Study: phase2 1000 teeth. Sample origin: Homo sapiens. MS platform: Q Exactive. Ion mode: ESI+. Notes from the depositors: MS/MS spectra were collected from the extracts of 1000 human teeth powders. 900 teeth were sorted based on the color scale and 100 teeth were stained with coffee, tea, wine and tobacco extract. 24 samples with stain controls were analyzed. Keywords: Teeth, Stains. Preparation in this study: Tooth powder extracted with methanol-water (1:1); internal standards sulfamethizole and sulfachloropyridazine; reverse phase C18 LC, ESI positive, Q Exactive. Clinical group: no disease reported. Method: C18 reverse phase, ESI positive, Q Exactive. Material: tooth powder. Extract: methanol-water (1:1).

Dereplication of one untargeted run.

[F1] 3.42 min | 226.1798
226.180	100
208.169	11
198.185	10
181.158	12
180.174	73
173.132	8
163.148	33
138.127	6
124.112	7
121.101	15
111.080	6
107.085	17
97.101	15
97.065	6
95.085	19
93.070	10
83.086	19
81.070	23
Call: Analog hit: Brassylic acid | O=C(O)CCCCCCCCCCCC(=O)O | [M+H-H2O]+ | delta -0.9840 | +HN -O. That gives C13H24NO2+. Reads as O replaced by NH (such as acid to amide). Treat the relationship as a lead only.
Peak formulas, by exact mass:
  226.180: C13H24NO2+ (precursor)
  208.169: C13H22NO+ (H2O lost)
  181.158: C12H21O+ (CH3NO lost)
  180.174: C12H22N+ (CH2O2 lost)
  173.132: C13H17+ (2 H2O + NH3 lost)
  163.148: C12H19+ (CH5NO2 lost)
  138.127: C9H16N+ (C4H8O2 lost)
  124.112: C8H14N+
  121.101: C9H13+
  111.080: C7H11O+
  107.085: C8H11+
  97.101: C7H13+
  97.065: C6H9O+
  95.085: C7H11+
  93.070: C7H9+
  83.086: C6H11+
  81.070: C6H9+

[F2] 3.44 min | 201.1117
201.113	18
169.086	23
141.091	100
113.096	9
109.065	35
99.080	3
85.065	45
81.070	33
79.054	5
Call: Ion formula C10H17O4+; adduct and structure open. Estimated probability 1.00.
Peak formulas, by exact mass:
  201.113: C10H17O4+ (precursor)
  169.086: C9H13O3+ (CH4O lost)
  141.091: C8H13O2+ (C2H4O2 lost)
  113.096: C7H13O+ (C3H4O3 lost)
  109.065: C7H9O+ (C3H8O3 lost)
  85.065: C5H9O+
  81.070: C6H9+
  79.054: C6H7+

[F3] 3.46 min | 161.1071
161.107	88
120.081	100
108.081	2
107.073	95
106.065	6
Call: Ion formula C10H13N2+; adduct and structure open. Estimated probability 1.00.
Peak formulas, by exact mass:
  161.107: C10H13N2+ (precursor)
  120.081: C8H10N+ (C2H3N lost)
  107.073: C7H9N+•
  106.065: C7H8N+ (C3H5N lost)

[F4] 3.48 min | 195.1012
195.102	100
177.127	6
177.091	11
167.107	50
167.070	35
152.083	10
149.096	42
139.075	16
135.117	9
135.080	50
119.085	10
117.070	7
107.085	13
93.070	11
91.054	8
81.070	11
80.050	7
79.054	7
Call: Ion C11H15O3+, likely [M+H]+ of C11H14O3; structure open. Estimated probability 0.85.
Peak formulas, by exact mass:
  195.102: C11H15O3+ (precursor)
  177.091: C11H13O2+ (H2O lost)
  167.107: C10H15O2+ (CO lost)
  167.070: C9H11O3+ (C2H4 lost)
  152.083: C9H12O2+•
  149.096: C10H13O+ (CH2O2 lost)
  139.075: C8H11O2+ (C3H4O lost)
  135.080: C9H11O+ (C2H4O2 lost)
  119.085: C9H11+ (C2H4O3 lost)
  117.070: C9H9+ (C2H6O3 lost)
  107.085: C8H11+ (C3H4O3 lost)
  93.070: C7H9+
  91.054: C7H7+
  81.070: C6H9+
  79.054: C6H7+

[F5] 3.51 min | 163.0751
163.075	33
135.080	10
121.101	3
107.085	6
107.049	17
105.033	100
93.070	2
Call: Ion formula C10H11O2+; adduct and structure open. Estimated probability 1.00.
Peak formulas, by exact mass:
  163.075: C10H11O2+ (precursor)
  135.080: C9H11O+ (CO lost)
  107.085: C8H11+ (C2O2 lost)
  107.049: C7H7O+ (C3H4O lost)
  105.033: C7H5O+ (C3H6O lost)

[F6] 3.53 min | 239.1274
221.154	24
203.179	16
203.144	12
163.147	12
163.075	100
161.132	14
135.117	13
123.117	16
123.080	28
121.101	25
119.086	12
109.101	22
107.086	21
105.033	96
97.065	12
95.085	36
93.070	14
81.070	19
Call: Ion formula C13H19O4+; adduct and structure open. Estimated probability 0.91.
Peak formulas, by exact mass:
  163.075: C10H11O2+ (C3H8O2 lost)
  161.132: C12H17+ (CH2O4 lost)
  135.117: C10H15+
  123.117: C9H15+
  123.080: C8H11O+
  121.101: C9H13+
  119.086: C9H11+
  109.101: C8H13+
  107.086: C8H11+
  105.033: C7H5O+
  97.065: C6H9O+
  95.085: C7H11+
  93.070: C7H9+
  81.070: C6H9+

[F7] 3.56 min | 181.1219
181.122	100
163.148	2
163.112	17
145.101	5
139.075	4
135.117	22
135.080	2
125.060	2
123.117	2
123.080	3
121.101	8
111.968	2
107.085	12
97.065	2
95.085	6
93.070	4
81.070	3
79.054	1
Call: Dihydroactinidiolide, C11H16O2, [M+H]+, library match (level 2). SMILES CC1(C)CCCC2(C)OC(=O)C=C12.
Peak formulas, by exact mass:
  181.122: C11H17O2+ (precursor)
  163.112: C11H15O+ (H2O lost)
  145.101: C11H13+ (2 H2O lost)
  139.075: C8H11O2+ (C3H6 lost)
  135.117: C10H15+ (CH2O2 lost)
  125.060: C7H9O2+ (C4H8 lost)
  123.080: C8H11O+ (C3H6O lost)
  121.101: C9H13+ (C2H4O2 lost)
  107.085: C8H11+ (C3H6O2 lost)
  97.065: C6H9O+ (C5H8O lost)
  95.085: C7H11+ (C4H6O2 lost)
  93.070: C7H9+ (C4H8O2 lost)
  81.070: C6H9+
  79.054: C6H7+

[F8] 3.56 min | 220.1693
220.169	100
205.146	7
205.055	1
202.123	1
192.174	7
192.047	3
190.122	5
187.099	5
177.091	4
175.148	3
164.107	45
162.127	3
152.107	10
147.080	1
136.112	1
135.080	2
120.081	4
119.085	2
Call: Ion C14H22NO+, likely [M+H]+ of C14H21NO; structure open. Estimated probability 0.94.
Peak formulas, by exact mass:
  220.169: C14H22NO+ (precursor)
  205.146: C13H19NO+•
  192.174: C13H22N+ (CO lost)
  190.122: C12H16NO+ (C2H6 lost)
  175.148: C13H19+ (CH3NO lost)
  164.107: C10H14NO+ (C4H8 lost)
  162.127: C11H16N+ (C3H6O lost)
  152.107: C9H14NO+ (C5H8 lost)
  135.080: C9H11O+ (C5H11N lost)
  120.081: C8H10N+
  119.085: C9H11+

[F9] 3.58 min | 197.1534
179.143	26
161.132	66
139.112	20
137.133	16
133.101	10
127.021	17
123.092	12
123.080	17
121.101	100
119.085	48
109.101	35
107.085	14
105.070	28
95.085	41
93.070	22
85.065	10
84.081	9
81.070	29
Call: Ion formula C12H21O2+; adduct and structure open. Estimated probability 1.00.
Peak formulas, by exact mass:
  179.143: C12H19O+ (H2O lost)
  161.132: C12H17+ (2 H2O lost)
  139.112: C9H15O+ (C3H6O lost)
  137.133: C10H17+ (C2H4O2 lost)
  133.101: C10H13+ (C2H8O2 lost)
  123.080: C8H11O+ (C4H10O lost)
  121.101: C9H13+ (C3H8O2 lost)
  119.085: C9H11+ (C3H10O2 lost)
  109.101: C8H13+ (C4H8O2 lost)
  107.085: C8H11+ (C4H10O2 lost)
  105.070: C8H9+ (C4H12O2 lost)
  95.085: C7H11+
  93.070: C7H9+
  85.065: C5H9O+
  81.070: C6H9+

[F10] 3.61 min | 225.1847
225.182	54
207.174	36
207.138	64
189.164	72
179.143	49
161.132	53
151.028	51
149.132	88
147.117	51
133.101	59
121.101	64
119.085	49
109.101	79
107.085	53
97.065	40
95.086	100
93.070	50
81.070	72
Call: No annotation.

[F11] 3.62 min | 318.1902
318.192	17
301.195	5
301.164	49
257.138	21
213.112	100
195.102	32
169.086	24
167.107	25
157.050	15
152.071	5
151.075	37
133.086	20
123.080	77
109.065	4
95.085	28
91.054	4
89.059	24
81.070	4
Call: Ion C15H28NO6+, likely [M+NH4]+ of C15H24O6; structure open. Estimated probability 0.86.
Peak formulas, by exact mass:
  318.192: C15H28NO6+ (precursor)
  301.164: C15H25O6+ (NH3 lost)
  257.138: C13H21O5+ (C2H7NO lost)
  213.112: C11H17O4+
  169.086: C9H13O3+
  167.107: C10H15O2+
  157.050: C7H9O4+
  152.071: C8H10NO2+
  151.075: C9H11O2+
  133.086: C6H13O3+
  123.080: C8H11O+
  109.065: C7H9O+
  95.085: C7H11+
  89.059: C4H9O2+
  81.070: C6H9+

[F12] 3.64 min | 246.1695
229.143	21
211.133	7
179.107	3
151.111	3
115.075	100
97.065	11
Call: Ion formula C12H24NO4+; adduct and structure open. Estimated probability 1.00.
Peak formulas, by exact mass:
  229.143: C12H21O4+ (NH3 lost)
  211.133: C12H19O3+ (H2O + NH3 lost)
  115.075: C6H11O2+
  97.065: C6H9O+

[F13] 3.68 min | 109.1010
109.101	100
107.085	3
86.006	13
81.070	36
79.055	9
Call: Ion formula C8H13+; adduct and structure open. Possibly formed in the source. Estimated probability 1.00.
Peak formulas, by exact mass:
  109.101: C8H13+ (precursor)
  81.070: C6H9+ (C2H4 lost)
  79.055: C6H7+ (C2H6 lost)

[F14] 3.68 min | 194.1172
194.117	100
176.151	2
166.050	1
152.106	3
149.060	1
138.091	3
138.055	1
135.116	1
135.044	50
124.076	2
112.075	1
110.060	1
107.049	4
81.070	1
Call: Ion formula C11H16NO2+; adduct and structure open. Estimated probability 1.00.
Peak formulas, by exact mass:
  194.117: C11H16NO2+ (precursor)
  152.106: C9H14NO+ (C2H2O lost)
  138.091: C8H12NO+ (C3H4O lost)
  135.044: C8H7O2+ (C3H9N lost)
  124.076: C7H10NO+ (C4H6O lost)
  107.049: C7H7O+ (C4H9NO lost)

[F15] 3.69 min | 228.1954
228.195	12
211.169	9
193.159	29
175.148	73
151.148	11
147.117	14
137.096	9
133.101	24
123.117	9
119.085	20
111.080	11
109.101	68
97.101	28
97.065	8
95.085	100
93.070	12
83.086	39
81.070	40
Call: Ion formula C13H26NO2+; adduct and structure open. Estimated probability 1.00.
Peak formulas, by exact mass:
  228.195: C13H26NO2+ (precursor)
  211.169: C13H23O2+ (NH3 lost)
  193.159: C13H21O+ (H2O + NH3 lost)
  175.148: C13H19+ (2 H2O + NH3 lost)
  151.148: C11H19+ (C2H7NO2 lost)
  147.117: C11H15+ (C2H11NO2 lost)
  133.101: C10H13+ (C3H13NO2 lost)
  123.117: C9H15+
  119.085: C9H11+
  111.080: C7H11O+
  109.101: C8H13+
  97.101: C7H13+
  97.065: C6H9O+
  95.085: C7H11+
  93.070: C7H9+
  83.086: C6H11+
  81.070: C6H9+

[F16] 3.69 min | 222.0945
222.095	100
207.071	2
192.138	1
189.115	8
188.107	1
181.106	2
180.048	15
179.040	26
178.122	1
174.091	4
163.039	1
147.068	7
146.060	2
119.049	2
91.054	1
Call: Ion C12H16NOS+, likely [M+H]+ of C12H15NOS; structure open. Estimated probability 0.98.
Peak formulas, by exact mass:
  222.095: C12H16NOS+ (precursor)
  189.115: C12H15NO+•
  180.048: C9H10NOS+ (C3H6 lost)
  179.040: C9H9NOS+•
  178.122: C11H16NO+ (CS lost)
  174.091: C11H12NO+ (CH4S lost)
  147.068: C9H9NO+•
  146.060: C9H8NO+ (C3H8S lost)
  119.049: C8H7O+

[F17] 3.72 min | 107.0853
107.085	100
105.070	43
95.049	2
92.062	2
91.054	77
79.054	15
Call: Ion formula C8H11+; adduct and structure open. Estimated probability 1.00.
Chance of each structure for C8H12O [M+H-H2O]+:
  2,5-dimethylcyclohexa-2,4-dien-1-ol, CC1=CC=C(C)C(O)C1 (7%)
  1,5-dimethylcyclohexa-2,4-dien-1-ol, CC1=CC=CC(C)(O)C1 (6%)
  1,4-dimethylcyclohexa-2,4-dien-1-ol, CC1=CCC(C)(O)C=C1 (5%)
  none of these (82%)
Peak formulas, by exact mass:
  107.085: C8H11+ (precursor)
  91.054: C7H7+ (CH4 lost)
  79.054: C6H7+ (C2H4 lost)

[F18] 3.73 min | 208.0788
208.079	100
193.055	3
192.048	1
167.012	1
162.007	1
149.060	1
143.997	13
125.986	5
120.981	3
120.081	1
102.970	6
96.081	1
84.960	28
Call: Not annotated.

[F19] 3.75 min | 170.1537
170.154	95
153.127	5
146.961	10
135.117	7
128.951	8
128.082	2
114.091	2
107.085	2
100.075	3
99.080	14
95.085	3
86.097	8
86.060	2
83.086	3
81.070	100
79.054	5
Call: Ion formula C10H20NO+; adduct and structure open. Estimated probability 0.99.
Peak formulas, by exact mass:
  170.154: C10H20NO+ (precursor)
  153.127: C10H17O+ (NH3 lost)
  135.117: C10H15+ (H2O + NH3 lost)
  99.080: C6H11O+ (C4H9N lost)
  86.097: C5H12N+ (C5H8O lost)
  81.070: C6H9+ (C4H11NO lost)
  79.054: C6H7+ (C4H13NO lost)

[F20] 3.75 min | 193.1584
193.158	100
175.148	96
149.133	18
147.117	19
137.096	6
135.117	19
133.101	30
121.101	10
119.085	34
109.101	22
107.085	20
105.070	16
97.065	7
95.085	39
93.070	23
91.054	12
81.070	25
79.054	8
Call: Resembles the [M+H-2H2O]+ spectrum of 12-Hydroxy lauric acid (O=C(O)CCCCCCCCCCCO, m/z 181.1587); the precursor differs by +C. Ion formula C13H21O+. The scaffold is a hypothesis.
Peak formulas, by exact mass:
  193.158: C13H21O+ (precursor)
  175.148: C13H19+ (H2O lost)
  149.133: C11H17+ (C2H4O lost)
  147.117: C11H15+ (C2H6O lost)
  137.096: C9H13O+ (C4H8 lost)
  135.117: C10H15+ (C3H6O lost)
  133.101: C10H13+ (C3H8O lost)
  121.101: C9H13+ (C4H8O lost)
  119.085: C9H11+ (C4H10O lost)
  109.101: C8H13+ (C5H8O lost)
  107.085: C8H11+ (C5H10O lost)
  105.070: C8H9+ (C5H12O lost)
  97.065: C6H9O+ (C7H12 lost)
  95.085: C7H11+ (C6H10O lost)
  93.070: C7H9+
  91.054: C7H7+
  81.070: C6H9+
  79.054: C6H7+

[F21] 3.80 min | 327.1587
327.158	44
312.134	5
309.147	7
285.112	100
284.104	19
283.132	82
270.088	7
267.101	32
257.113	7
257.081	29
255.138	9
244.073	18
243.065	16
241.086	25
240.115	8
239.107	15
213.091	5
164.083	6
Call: Ion formula C20H23O4+; adduct and structure open. Estimated probability 1.00.
Peak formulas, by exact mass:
  327.158: C20H23O4+ (precursor)
  309.147: C20H21O3+ (H2O lost)
  285.112: C17H17O4+ (C3H6 lost)
  284.104: C17H16O4+•
  283.132: C18H19O3+ (C2H4O lost)
  267.101: C17H15O3+ (C3H8O lost)
  257.081: C15H13O4+ (C5H10 lost)
  255.138: C17H19O2+ (C3H4O2 lost)
  244.073: C14H12O4+•
  243.065: C14H11O4+ (C6H12 lost)
  241.086: C15H13O3+ (C5H10O lost)
  239.107: C16H15O2+ (C4H8O2 lost)
  213.091: C14H13O2+

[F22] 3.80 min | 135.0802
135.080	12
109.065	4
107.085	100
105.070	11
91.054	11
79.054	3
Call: Ion formula C9H11O+; adduct and structure open. Class: Benzene and substituted derivatives. Estimated probability 1.00.
Peak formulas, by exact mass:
  135.080: C9H11O+ (precursor)
  109.065: C7H9O+ (C2H2 lost)
  107.085: C8H11+ (CO lost)
  105.070: C8H9+ (CH2O lost)
  91.054: C7H7+ (C2H4O lost)

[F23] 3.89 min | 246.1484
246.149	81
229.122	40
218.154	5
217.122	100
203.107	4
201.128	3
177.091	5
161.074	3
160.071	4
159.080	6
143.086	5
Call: Ion formula C15H20NO2+; adduct and structure open. Estimated probability 0.99.
Peak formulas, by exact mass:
  246.149: C15H20NO2+ (precursor)
  229.122: C15H17O2+ (NH3 lost)
  218.154: C14H20NO+ (CO lost)
  217.122: C14H17O2+ (CH3N lost)
  177.091: C11H13O2+ (C4H7N lost)
  159.080: C11H11O+ (C4H9NO lost)
  143.086: C11H11+

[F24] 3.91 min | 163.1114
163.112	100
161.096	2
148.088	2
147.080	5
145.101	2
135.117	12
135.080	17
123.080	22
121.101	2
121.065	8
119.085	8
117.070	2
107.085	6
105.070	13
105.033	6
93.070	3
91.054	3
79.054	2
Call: Ion formula C11H15O+; adduct and structure open. Estimated probability 1.00.
Peak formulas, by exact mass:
  163.112: C11H15O+ (precursor)
  147.080: C10H11O+ (CH4 lost)
  145.101: C11H13+ (H2O lost)
  135.117: C10H15+ (CO lost)
  135.080: C9H11O+ (C2H4 lost)
  123.080: C8H11O+ (C3H4 lost)
  121.101: C9H13+ (C2H2O lost)
  121.065: C8H9O+ (C3H6 lost)
  119.085: C9H11+ (C2H4O lost)
  117.070: C9H9+ (C2H6O lost)
  107.085: C8H11+ (C3H4O lost)
  105.070: C8H9+ (C3H6O lost)
  105.033: C7H5O+ (C4H10 lost)
  93.070: C7H9+ (C4H6O lost)
  91.054: C7H7+ (C4H8O lost)
  79.054: C6H7+ (C5H8O lost)

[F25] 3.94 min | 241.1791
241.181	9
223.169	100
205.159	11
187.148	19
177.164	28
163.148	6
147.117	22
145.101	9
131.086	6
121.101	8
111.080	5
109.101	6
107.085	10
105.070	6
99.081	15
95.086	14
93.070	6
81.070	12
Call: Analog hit: FA 18:2;O | [M+H]+ | delta -56.0626 | -C4H8. That gives C14H24O3 ([M+H]+). Most simply C4H8 fewer (shorter chain), position undetermined. The scaffold is a hypothesis.
Peak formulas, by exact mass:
  241.181: C14H25O3+ (precursor)
  223.169: C14H23O2+ (H2O lost)
  205.159: C14H21O+ (2 H2O lost)
  187.148: C14H19+ (3 H2O lost)
  177.164: C13H21+ (CH2O2 + H2O lost)
  163.148: C12H19+ (C2H6O3 lost)
  147.117: C11H15+ (C3H10O3 lost)
  145.101: C11H13+ (C3H12O3 lost)
  131.086: C10H11+
  121.101: C9H13+
  111.080: C7H11O+
  109.101: C8H13+
  107.085: C8H11+
  105.070: C8H9+
  99.081: C6H11O+
  95.086: C7H11+
  93.070: C7H9+
  81.070: C6H9+

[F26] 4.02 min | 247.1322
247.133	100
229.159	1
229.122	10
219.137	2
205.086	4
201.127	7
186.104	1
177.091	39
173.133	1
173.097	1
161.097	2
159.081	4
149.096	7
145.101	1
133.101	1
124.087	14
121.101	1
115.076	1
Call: Ion formula C15H19O3+; adduct and structure open. Estimated probability 1.00.
Peak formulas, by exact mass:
  247.133: C15H19O3+ (precursor)
  229.122: C15H17O2+ (H2O lost)
  219.137: C14H19O2+ (CO lost)
  205.086: C12H13O3+ (C3H6 lost)
  201.127: C14H17O+ (CH2O2 lost)
  177.091: C11H13O2+ (C4H6O lost)
  161.097: C11H13O+ (C4H6O2 lost)
  159.081: C11H11O+ (C4H8O2 lost)
  149.096: C10H13O+ (C5H6O2 lost)

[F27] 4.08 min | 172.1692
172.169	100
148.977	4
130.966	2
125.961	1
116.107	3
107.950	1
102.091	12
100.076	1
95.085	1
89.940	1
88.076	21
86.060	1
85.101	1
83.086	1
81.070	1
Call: Ion C10H22NO+, likely [M+H]+ of C10H21NO; structure open. Estimated probability 0.99.
Chance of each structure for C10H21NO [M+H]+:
  Decanamide, CCCCCCCCCC(N)=O (12%)
  N,N-Dimethyloctanamide, CCCCCCCC(=O)N(C)C (7%)
  none of these (81%)
Peak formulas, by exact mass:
  172.169: C10H22NO+ (precursor)
  116.107: C6H14NO+ (C4H8 lost)
  102.091: C5H12NO+ (C5H10 lost)
  100.076: C5H10NO+ (C5H12 lost)
  88.076: C4H10NO+ (C6H12 lost)

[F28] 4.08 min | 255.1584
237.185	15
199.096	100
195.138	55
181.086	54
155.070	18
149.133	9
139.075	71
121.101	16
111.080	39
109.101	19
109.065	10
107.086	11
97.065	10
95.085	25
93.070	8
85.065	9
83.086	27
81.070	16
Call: Ion formula C14H23O4+; adduct and structure open. Estimated probability 0.99.
Peak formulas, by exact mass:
  199.096: C10H15O4+ (C4H8 lost)
  195.138: C12H19O2+ (C2H4O2 lost)
  181.086: C10H13O3+ (C4H10O lost)
  155.070: C8H11O3+
  149.133: C11H17+
  139.075: C8H11O2+
  121.101: C9H13+
  111.080: C7H11O+
  109.101: C8H13+
  109.065: C7H9O+
  107.086: C8H11+
  97.065: C6H9O+
  95.085: C7H11+
  93.070: C7H9+
  85.065: C5H9O+
  83.086: C6H11+
  81.070: C6H9+

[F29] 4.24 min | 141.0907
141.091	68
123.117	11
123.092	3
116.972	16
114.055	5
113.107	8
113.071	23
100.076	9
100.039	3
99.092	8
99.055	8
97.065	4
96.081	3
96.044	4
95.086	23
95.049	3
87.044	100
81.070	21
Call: Ion formula C8H13O2+; adduct and structure open. Estimated probability 0.99.
Peak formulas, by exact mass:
  141.091: C8H13O2+ (precursor)
  97.065: C6H9O+ (C2H4O lost)
  95.086: C7H11+ (CH2O2 lost)
  87.044: C4H7O2+ (C4H6 lost)
  81.070: C6H9+ (C2H4O2 lost)
